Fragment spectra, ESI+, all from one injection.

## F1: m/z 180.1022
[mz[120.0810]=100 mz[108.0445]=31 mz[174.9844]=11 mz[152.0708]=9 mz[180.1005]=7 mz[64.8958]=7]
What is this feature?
Ion C10H14NO2+, likely [M+H]+ of C10H13NO2; structure open. tR 83 s.
Structure candidates for C10H13NO2 [M+H]+, most likely first: N-[4-(2-hydroxyethyl)phenyl]acetamide, CC(=O)Nc1ccc(CCO)cc1 6% | Methyl l-phenylalaninate, COC(=O)C(N)Cc1ccccc1 4% | other 90%
Peak formulas, by exact mass: 180.1005 C10H14NO2+ (precursor) | 152.0708 C8H10NO2+ (C2H4 lost) | 120.0810 C8H10N+ (C2H4O2 lost) | 108.0445 C6H6NO+ (C4H8O lost)

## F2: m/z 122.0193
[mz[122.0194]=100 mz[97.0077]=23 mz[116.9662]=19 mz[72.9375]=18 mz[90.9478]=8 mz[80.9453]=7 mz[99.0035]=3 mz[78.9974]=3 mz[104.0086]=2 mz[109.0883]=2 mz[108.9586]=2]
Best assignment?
No annotation. tR 102 s.

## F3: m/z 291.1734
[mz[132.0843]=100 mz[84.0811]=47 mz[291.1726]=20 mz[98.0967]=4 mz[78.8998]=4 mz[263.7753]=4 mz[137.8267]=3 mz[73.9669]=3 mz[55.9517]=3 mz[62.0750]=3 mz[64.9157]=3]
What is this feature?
Ion C13H27N2O3S+, likely [M+H]+ of C13H26N2O3S; structure open. Likely class: Carboxylic acids and derivatives. tR 134 s.
Peak formulas, by exact mass: 291.1726 C13H27N2O3S+ (precursor) | 132.0843 C6H14NS+ | 98.0967 C6H12N+ | 84.0811 C5H10N+

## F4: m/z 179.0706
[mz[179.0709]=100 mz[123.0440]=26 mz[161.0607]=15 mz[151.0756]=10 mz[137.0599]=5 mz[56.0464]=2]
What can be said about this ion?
Ion C10H11O3+, likely [M+H]+ of C10H10O3; structure open. tR 134 s.
Structure candidates, most likely first: 6-hydroxy-4,5-dihydro-3H-1-benzoxepin-2-one, O=C1CCCc2c(O)cccc2O1 as [M+H]+ 10% | 1-methyl-10-oxatricyclo[5.2.1.02,6]dec-8-ene-3,5-dione, CC12C=CC(O1)C1C(=O)CC(=O)C12 as [M+H]+ 7% | 3-(3,4-dihydroxyphenyl)-2-methylpropanoic acid, CC(Cc1ccc(O)c(O)c1)C(=O)O as [M+H-H2O]+ 6% | other 77%
Peak formulas, by exact mass: 179.0709 C10H11O3+ (precursor) | 161.0607 C10H9O2+ (H2O lost) | 151.0756 C9H11O2+ (CO lost) | 137.0599 C8H9O2+ (C2H2O lost) | 123.0440 C7H7O2+ (C3H4O lost)

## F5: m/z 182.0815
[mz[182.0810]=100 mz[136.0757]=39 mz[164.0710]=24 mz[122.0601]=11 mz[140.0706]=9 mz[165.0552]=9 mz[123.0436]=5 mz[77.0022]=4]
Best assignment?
Ion C9H12NO3+, likely [M+H]+ of C9H11NO3; structure open. tR 135 s.
Peak formulas, by exact mass: 182.0810 C9H12NO3+ (precursor) | 165.0552 C9H9O3+ (NH3 lost) | 164.0710 C9H10NO2+ (H2O lost) | 140.0706 C7H10NO2+ (C2H2O lost) | 136.0757 C8H10NO+ (CH2O2 lost) | 123.0436 C7H7O2+ (C2H5NO lost) | 122.0601 C7H8NO+ (C2H4O2 lost)

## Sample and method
Species: Mus musculus
Acquired on: Q Exactive
Study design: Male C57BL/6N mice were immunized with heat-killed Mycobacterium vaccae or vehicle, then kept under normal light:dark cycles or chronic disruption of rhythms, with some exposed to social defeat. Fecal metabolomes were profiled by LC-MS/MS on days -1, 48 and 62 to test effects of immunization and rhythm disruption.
Material: feces
Treatment: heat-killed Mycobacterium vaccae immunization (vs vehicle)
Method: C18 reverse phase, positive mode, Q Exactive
Strain: C57BL/6N
Latitude and longitude as deposited: 40.10 N, 107.25 W
Social defeat: SHC
Setting: chronic disruption of rhythms
Time: day -1
Project: ONR Primary - Stool
Tags: GNPS, stool, sleep, metabolomics
Accession: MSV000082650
